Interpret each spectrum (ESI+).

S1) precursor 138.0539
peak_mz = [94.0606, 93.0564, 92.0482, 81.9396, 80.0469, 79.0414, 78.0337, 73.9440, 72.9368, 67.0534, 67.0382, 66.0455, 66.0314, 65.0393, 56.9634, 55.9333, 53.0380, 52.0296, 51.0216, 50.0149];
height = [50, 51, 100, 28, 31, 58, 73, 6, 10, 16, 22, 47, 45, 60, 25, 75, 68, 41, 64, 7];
annotation = ["", "", "C6H6N+ loss of CH2O2", "", "", "", "C5H4N+ loss of C2H4O2", "", "", "C5H7+ loss of C2HNO2", "", "", "", "C5H5+ loss of C2H3NO2", "", "", "C4H5+ loss of C3H3NO2", "", "C4H3+ loss of C3H5NO2", ""]
Call: The ion is C7H8NO2+. Confidence 1.00. Elutes at 0.1 min.

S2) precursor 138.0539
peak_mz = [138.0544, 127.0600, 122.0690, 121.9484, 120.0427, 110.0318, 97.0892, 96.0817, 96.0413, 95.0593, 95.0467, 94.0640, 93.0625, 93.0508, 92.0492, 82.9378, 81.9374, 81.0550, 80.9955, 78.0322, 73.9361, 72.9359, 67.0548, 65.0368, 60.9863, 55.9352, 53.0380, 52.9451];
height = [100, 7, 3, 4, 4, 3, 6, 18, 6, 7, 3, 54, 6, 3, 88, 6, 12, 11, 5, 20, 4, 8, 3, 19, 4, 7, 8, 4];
annotation = ["C7H8NO2+ (precursor)", "", "", "", "C7H6NO+ loss of H2O", "", "", "", "", "", "", "C6H8N+ loss of CO2", "", "", "C6H6N+ loss of CH2O2", "", "", "", "C4HO2+ loss of C3H7N", "C5H4N+ loss of C2H4O2", "", "", "", "C5H5+ loss of C2H3NO2", "", "", "C4H5+ loss of C3H3NO2", ""]
Call: The ion is C7H8NO2+. Likely class: Pyridines and derivatives. Confidence 1.00. Elutes at 0.1 min.

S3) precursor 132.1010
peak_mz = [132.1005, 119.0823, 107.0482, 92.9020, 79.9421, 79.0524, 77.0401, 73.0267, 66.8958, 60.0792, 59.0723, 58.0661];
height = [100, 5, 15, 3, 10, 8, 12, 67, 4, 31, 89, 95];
annotation = ["C6H14NO2+ (precursor)", "", "", "", "", "C6H7+ loss of 2 H2O + NH3", "", "C3H5O2+ loss of C3H9N", "", "C3H10N+ loss of C3H4O2", "", "C3H8N+ loss of C3H6O2"]
Call: C6H14NO2+; most likely C6H13NO2 as [M+H]+. No structure assigned. Confidence 0.90. Elutes at 0.2 min.
Possible structures for C6H13NO2 [M+H]+ (probability): 0.56 Beta-alanine betaine, C[N+](C)(C)CCC(=O)[O-]; 0.44 none of these

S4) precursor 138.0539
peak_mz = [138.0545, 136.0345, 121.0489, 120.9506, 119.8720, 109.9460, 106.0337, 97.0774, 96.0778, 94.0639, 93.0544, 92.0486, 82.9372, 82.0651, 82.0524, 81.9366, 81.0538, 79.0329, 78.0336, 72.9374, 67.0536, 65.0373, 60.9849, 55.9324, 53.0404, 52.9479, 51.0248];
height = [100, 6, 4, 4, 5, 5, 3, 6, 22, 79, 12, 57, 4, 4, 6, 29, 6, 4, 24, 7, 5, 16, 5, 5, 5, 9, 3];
annotation = ["C7H8NO2+ (precursor)", "", "", "", "", "", "", "", "", "C6H8N+ loss of CO2", "", "C6H6N+ loss of CH2O2", "", "C5H8N+ loss of C2O2", "", "", "", "", "C5H4N+ loss of C2H4O2", "", "C5H7+ loss of C2HNO2", "C5H5+ loss of C2H3NO2", "", "", "", "", ""]
Call: The ion is C7H8NO2+. Likely class: Pyridines and derivatives. Confidence 1.00. Elutes at 0.2 min.

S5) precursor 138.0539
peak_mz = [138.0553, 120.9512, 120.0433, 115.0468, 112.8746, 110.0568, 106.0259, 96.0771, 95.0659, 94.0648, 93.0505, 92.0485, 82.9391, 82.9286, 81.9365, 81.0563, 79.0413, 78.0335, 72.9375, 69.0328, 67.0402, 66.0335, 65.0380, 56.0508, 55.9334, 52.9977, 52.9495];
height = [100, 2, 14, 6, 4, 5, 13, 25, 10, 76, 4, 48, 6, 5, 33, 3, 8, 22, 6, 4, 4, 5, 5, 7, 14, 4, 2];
annotation = ["C7H8NO2+ (precursor)", "", "C7H6NO+ loss of H2O", "", "", "", "", "", "", "C6H8N+ loss of CO2", "", "C6H6N+ loss of CH2O2", "", "", "", "", "", "C5H4N+ loss of C2H4O2", "", "C4H5O+ loss of C3H3NO", "", "C4H4N+ loss of C3H4O2", "C5H5+ loss of C2H3NO2", "C3H6N+ loss of C4H2O2", "", "", ""]
Call: The ion is C7H8NO2+. Confidence 1.00. Elutes at 0.2 min.

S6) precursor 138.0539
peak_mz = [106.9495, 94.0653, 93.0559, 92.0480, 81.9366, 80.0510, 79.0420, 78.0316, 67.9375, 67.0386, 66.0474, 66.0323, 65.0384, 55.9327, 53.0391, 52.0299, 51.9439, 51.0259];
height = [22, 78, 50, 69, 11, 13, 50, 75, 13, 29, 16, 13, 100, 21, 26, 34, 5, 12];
annotation = ["", "C6H8N+ loss of CO2", "", "C6H6N+ loss of CH2O2", "", "", "", "", "", "", "", "C4H4N+ loss of C3H4O2", "C5H5+ loss of C2H3NO2", "", "C4H5+ loss of C3H3NO2", "", "", ""]
Call: The ion is C7H8NO2+. Confidence 1.00. Elutes at 0.2 min.

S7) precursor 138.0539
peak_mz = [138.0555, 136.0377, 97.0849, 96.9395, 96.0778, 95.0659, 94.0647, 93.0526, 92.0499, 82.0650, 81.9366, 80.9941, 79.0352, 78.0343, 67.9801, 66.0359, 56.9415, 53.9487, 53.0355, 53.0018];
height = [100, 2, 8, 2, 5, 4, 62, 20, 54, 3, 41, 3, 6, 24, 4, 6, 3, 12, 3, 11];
annotation = ["C7H8NO2+ (precursor)", "", "", "", "", "", "C6H8N+ loss of CO2", "", "C6H6N+ loss of CH2O2", "C5H8N+ loss of C2O2", "", "", "", "C5H4N+ loss of C2H4O2", "", "", "", "", "", "C3HO+ loss of C4H7NO"]
Call: The ion is C7H8NO2+. Confidence 1.00. Elutes at 0.2 min.

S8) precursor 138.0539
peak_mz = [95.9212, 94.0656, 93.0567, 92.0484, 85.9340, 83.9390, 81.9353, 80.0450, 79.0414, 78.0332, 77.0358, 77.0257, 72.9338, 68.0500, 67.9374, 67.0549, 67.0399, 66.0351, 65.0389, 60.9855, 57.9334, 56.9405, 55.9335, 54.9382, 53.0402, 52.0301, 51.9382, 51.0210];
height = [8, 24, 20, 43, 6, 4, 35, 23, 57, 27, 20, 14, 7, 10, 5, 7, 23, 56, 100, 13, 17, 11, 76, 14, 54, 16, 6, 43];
annotation = ["", "C6H8N+ loss of CO2", "", "C6H6N+ loss of CH2O2", "", "", "", "", "", "C5H4N+ loss of C2H4O2", "", "", "", "C4H6N+ loss of C3H2O2", "", "C5H7+ loss of C2HNO2", "", "C4H4N+ loss of C3H4O2", "C5H5+ loss of C2H3NO2", "", "", "", "", "", "", "", "", ""]
Call: The ion is C7H8NO2+. Likely class: Pyridines and derivatives. Confidence 1.00. Elutes at 0.3 min.

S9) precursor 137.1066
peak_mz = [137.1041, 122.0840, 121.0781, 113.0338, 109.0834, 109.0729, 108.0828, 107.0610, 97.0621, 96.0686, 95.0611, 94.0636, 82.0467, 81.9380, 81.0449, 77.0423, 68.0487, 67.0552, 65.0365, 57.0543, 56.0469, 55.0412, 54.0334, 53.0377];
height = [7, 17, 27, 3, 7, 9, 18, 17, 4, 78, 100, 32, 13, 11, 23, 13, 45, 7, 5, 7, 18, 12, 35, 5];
annotation = ["", "", "", "", "", "", "", "C6H7N2+ loss of C2H6", "", "", "C5H7N2+ loss of C3H6", "C6H8N+ loss of C2H5N", "", "", "C4H5N2+ loss of C4H8", "", "C4H6N+ loss of C4H7N", "C5H7+ loss of C3H6N2", "", "", "", "", "C3H4N+ loss of C5H9N", "C4H5+ loss of C4H8N2"]
Call: C8H13N2+; most likely C8H12N2 as [M+H]+. No structure assigned. Confidence 0.84. Elutes at 0.5 min.

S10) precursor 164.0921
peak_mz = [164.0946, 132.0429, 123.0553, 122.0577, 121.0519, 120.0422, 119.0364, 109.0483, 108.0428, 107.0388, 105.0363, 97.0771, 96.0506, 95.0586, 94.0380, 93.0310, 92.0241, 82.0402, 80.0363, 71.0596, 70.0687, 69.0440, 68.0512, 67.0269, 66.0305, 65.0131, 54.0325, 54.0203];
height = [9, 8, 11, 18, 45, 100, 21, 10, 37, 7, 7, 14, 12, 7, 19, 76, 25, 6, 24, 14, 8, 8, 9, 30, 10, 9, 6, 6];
annotation = ["", "", "", "", "C5H5N4+ loss of C2H5N", "", "C5H3N4+ loss of C2H7N", "", "", "", "", "", "", "C5H7N2+ loss of C2H3N3", "", "", "C4H2N3+ loss of C3H8N2", "", "", "C3H7N2+ loss of C4H3N3", "", "C3H5N2+ loss of C4H5N3", "", "", "", "C3HN2+ loss of C4H9N3", "", ""]
Call: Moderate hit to 6-dimethylaminopurine, CN(C)c1ncnc2[nH]cnc12; C7H9N5 as [M+H]+. The formula is firmer than the structure. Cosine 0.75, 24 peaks. Elutes at 0.5 min.

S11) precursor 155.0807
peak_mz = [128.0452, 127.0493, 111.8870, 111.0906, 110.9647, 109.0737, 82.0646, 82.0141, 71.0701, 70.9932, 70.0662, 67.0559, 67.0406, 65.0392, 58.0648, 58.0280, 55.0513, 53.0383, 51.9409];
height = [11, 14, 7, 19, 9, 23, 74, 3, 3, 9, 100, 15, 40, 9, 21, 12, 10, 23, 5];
annotation = ["", "C5H7N2O2+ loss of C2H4", "", "C6H11N2+ loss of CO2", "", "", "C5H8N+ loss of C2H3NO2", "", "", "", "C4H8N+ loss of C3H3NO2", "", "", "C5H5+ loss of C2H6N2O2", "C3H8N+ loss of C4H3NO2", "C2H4NO+ loss of C5H7NO", "", "C4H5+", ""]
Call: C7H11N2O2+; most likely C7H10N2O2 as [M+H]+. No structure assigned. Confidence 0.95. Elutes at 0.5 min.
Possible structures for C7H10N2O2 [M+H]+ (probability): 0.22 Cyclo-prolylglycine, O=C1NCC(=O)N2CCCC12; 0.06 2,3-dimethyl-1,2-dihydropyrazine-5-carboxylic acid, CC1=NC(C(=O)O)=CNC1C; 0.04 1,4,5,6,7,8-hexahydro-[1,2]oxazolo[4,3-c]azepin-3-one, O=c1o[nH]c2c1CNCCC2; 0.68 none of these

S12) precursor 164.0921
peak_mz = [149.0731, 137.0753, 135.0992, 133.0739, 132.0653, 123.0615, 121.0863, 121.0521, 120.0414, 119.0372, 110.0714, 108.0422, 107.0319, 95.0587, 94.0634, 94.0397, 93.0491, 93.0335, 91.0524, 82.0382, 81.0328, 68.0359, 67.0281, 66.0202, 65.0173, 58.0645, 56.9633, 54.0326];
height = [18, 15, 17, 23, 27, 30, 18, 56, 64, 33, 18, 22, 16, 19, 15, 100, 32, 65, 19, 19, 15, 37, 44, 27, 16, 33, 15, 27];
annotation = ["", "", "", "", "", "", "", "C5H5N4+ loss of C2H5N", "", "", "", "", "", "C5H7N2+ loss of C2H3N3", "", "C4H4N3+ loss of C3H6N2", "", "", "", "C3H4N3+ loss of C4H6N2", "", "", "C3H3N2+ loss of C4H7N3", "", "", "", "", ""]
Call: C7H9N5, [M+H]+: 6-dimethylaminopurine or an isomer (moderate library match). CN(C)c1ncnc2[nH]cnc12. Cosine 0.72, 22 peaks. Elutes at 0.6 min.

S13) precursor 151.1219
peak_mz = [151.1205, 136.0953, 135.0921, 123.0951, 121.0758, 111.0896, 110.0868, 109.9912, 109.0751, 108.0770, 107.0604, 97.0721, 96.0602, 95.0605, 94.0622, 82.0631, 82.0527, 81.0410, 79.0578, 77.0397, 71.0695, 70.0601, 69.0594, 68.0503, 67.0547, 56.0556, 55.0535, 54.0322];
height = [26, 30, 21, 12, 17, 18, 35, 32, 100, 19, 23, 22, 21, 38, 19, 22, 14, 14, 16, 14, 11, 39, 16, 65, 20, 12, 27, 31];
annotation = ["", "", "C8H11N2+ loss of CH4", "", "C7H9N2+ loss of C2H6", "", "", "", "C6H9N2+ loss of C3H6", "", "C6H7N2+ loss of C3H8", "", "", "C5H7N2+ loss of C4H8", "", "", "", "", "", "C6H5+ loss of C3H10N2", "", "", "", "C4H6N+ loss of C5H9N", "C5H7+ loss of C4H8N2", "", "C4H7+ loss of C5H8N2", "C3H4N+ loss of C6H11N"]
Call: C9H15N2+; most likely C9H14N2 as [M+H]+. No structure assigned. Confidence 0.91. Elutes at 0.8 min.
Possible structures for C9H14N2 [M+H]+ (probability): 0.19 2,5-diethyl-3-methylpyrazine, CCc1cnc(CC)c(C)n1; 0.12 3,5-diethyl-2-methylpyrazine, CCc1cnc(C)c(CC)n1; 0.10 Diethylmethyl pyrazine, CCc1ncc(C)nc1CC; 0.04 2-ethyl-3,5,6-trimethylpyrazine, CCc1nc(C)c(C)nc1C; 0.55 none of these

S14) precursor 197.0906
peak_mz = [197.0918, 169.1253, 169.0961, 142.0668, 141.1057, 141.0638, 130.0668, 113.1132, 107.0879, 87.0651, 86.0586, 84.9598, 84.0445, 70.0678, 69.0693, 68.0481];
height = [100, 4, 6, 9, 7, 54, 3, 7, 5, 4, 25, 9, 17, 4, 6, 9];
annotation = ["C9H13N2O3+ (precursor)", "", "C8H13N2O2+ loss of CO", "", "", "C6H9N2O2+ loss of C3H4O", "", "", "", "", "C4H8NO+", "", "C4H6NO+", "", "C5H9+", "C4H6N+"]
Call: The ion is C9H13N2O3+. Confidence 0.99. Elutes at 0.8 min.
Possible structures (probability): 0.11 CC=C1NC(=O)C2CC(O)CN2C1=O as [M+H]+ (in silico); 0.05 O=C1NC(CCO)C(=O)N2CC(O)CC12 as [M+H-H2O]+; 0.84 none of these

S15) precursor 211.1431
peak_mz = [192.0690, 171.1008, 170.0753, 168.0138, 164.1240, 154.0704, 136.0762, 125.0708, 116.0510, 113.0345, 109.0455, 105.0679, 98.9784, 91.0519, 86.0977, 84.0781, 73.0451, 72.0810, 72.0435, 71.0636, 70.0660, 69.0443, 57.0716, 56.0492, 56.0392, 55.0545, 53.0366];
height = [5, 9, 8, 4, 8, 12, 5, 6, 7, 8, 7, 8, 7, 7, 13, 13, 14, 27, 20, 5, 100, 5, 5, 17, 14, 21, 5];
annotation = ["", "", "", "", "", "", "C8H10NO+ loss of C3H9NO", "C6H9N2O+ loss of C5H10O", "", "C4H5N2O2+ loss of C7H14", "", "C8H9+", "", "", "C5H12N+", "", "", "C4H10N+", "C3H6NO+", "", "C4H8N+", "C3H5N2+", "", "C3H6N+", "", "C4H7+", ""]
Call: The ion is C11H19N2O2+. Confidence 0.99. Elutes at 1.3 min.

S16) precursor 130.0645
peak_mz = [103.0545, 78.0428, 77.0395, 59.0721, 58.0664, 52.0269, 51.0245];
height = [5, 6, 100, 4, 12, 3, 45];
annotation = ["C8H7+ loss of HCN", "", "C6H5+ loss of C3H3N", "", "", "", ""]
Call: The ion is C9H8N+. Confidence 1.00. Elutes at 1.3 min.

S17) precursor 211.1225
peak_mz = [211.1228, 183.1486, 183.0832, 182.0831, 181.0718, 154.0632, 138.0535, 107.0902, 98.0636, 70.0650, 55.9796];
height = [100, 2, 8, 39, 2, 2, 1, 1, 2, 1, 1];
annotation = ["C14H15N2+ (precursor)", "", "", "", "", "C11H8N+ loss of C3H7N", "", "", "", "", ""]
Call: C14H15N2+; most likely C14H14N2 as [M+H]+. No structure assigned. Confidence 0.93. Elutes at 1.3 min.
Possible structures for C14H14N2 [M+H]+ (probability): 0.36 1-propyl-9H-pyrido[3,4-b]indole, CCCc1nccc2c1[nH]c1ccccc12; 0.14 3-Amino-9-ethylcarbazole, CCn1c2ccccc2c2cc(N)ccc21; 0.50 none of these

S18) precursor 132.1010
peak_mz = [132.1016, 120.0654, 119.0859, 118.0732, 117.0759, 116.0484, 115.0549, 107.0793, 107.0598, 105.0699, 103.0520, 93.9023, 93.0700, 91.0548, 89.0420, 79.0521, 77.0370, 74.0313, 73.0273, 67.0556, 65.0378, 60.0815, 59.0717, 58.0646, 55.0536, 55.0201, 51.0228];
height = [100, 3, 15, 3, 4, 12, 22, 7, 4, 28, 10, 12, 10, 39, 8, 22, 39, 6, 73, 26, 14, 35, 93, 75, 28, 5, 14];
annotation = ["C6H14NO2+ (precursor)", "", "", "", "", "", "", "", "", "", "", "", "", "", "", "", "", "", "C3H5O2+ loss of C3H9N", "C5H7+ loss of CH7NO2", "C5H5+ loss of CH9NO2", "C3H10N+ loss of C3H4O2", "", "C3H8N+ loss of C3H6O2", "C4H7+ loss of C2H7NO2", "", "C4H3+ loss of C2H11NO2"]
Call: The ion is C6H14NO2+. Confidence 1.00. Elutes at 1.7 min.
Possible structures (probability): 0.18 (2-hydroxy-3-oxopropyl)-trimethylazanium, C[N+](C)(C)CC(O)C=O as [M]+; 0.14 Beta-alanine betaine, C[N+](C)(C)CCC(=O)[O-] as [M+H]+; 0.68 none of these

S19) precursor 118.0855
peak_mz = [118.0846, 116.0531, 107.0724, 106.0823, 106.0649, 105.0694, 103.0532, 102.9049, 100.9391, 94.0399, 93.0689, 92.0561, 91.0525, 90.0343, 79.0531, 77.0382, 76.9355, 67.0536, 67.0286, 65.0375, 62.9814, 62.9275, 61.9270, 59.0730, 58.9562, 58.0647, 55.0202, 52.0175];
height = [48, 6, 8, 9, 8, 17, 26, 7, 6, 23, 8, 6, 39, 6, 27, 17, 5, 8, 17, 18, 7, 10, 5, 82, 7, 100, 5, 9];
annotation = ["C5H12NO2+ (precursor)", "", "", "", "", "", "", "", "", "", "", "", "", "", "", "", "", "", "", "C5H5+ loss of 2 H2O + NH3", "", "", "", "", "", "C3H8N+ loss of C2H4O2", "", "C3H2N+ loss of C2H10O2"]
Call: The ion is C5H12NO2+. Confidence 0.96. Elutes at 1.7 min.

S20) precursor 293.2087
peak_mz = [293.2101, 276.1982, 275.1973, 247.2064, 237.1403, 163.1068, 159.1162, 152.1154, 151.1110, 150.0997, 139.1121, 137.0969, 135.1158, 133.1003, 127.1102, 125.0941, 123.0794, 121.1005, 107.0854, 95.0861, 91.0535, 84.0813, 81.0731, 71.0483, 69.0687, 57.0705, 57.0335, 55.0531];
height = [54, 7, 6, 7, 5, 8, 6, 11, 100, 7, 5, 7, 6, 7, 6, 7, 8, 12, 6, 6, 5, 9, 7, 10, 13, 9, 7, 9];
annotation = ["C18H29O3+ (precursor)", "", "C18H27O2+ loss of H2O", "C17H27O+ loss of CH2O2", "", "", "C12H15+", "", "C10H15O+", "", "C9H15O+", "C9H13O+", "C10H15+", "C10H13+", "C8H15O+", "C8H13O+", "C8H11O+", "C9H13+", "C8H11+", "C7H11+", "C7H7+", "", "", "C4H7O+", "C5H9+", "C4H9+", "C3H5O+", "C4H7+"]
Call: Tentative composition C18H29O3+. Confidence 0.86. Elutes at 2.2 min.

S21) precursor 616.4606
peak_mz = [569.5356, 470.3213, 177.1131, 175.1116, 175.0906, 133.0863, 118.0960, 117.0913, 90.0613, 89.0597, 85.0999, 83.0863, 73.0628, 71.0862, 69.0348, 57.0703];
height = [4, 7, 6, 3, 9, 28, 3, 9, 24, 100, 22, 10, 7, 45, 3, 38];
annotation = ["", "", "C8H17O4+", "", "", "C6H13O3+", "", "C6H13O2+", "", "C4H9O2+", "C6H13+", "C6H11+", "", "C5H11+", "", "C4H9+"]
Call: C30H66NO11+; most likely C30H62O11 as [M+NH4]+. No structure assigned. Confidence 0.96. Elutes at 2.3 min.
Possible structures for C30H62O11 [M+NH4]+ (probability): 0.46 CCCCCCCCCCOCCOCCOCCOCCOCCOCCOCCOCCOCCOCCO; 0.54 none of these

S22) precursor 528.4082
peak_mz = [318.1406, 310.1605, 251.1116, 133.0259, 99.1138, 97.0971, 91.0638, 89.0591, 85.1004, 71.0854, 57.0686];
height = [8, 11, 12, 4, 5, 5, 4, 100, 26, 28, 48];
annotation = ["", "", "C10H19O7+", "", "", "", "", "C4H9O2+", "C6H13+", "C5H11+", "C4H9+"]
Call: C26H58NO9+; most likely C26H54O9 as [M+NH4]+. No structure assigned. Confidence 0.95. Elutes at 2.4 min.
Possible structures for C26H54O9 [M+NH4]+ (probability): 0.51 CCCCCCCCCCOCCOCCOCCOCCOCCOCCOCCOCCO; 0.49 none of these

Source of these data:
Species: Antarctic bacteria
Acquired on: Agilent QTOF
Preparation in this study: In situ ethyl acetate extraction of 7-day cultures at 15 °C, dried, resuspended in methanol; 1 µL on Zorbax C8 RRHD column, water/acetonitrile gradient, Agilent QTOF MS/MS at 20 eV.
Run details: treatment: sodium nitroprusside (SNP)
Project: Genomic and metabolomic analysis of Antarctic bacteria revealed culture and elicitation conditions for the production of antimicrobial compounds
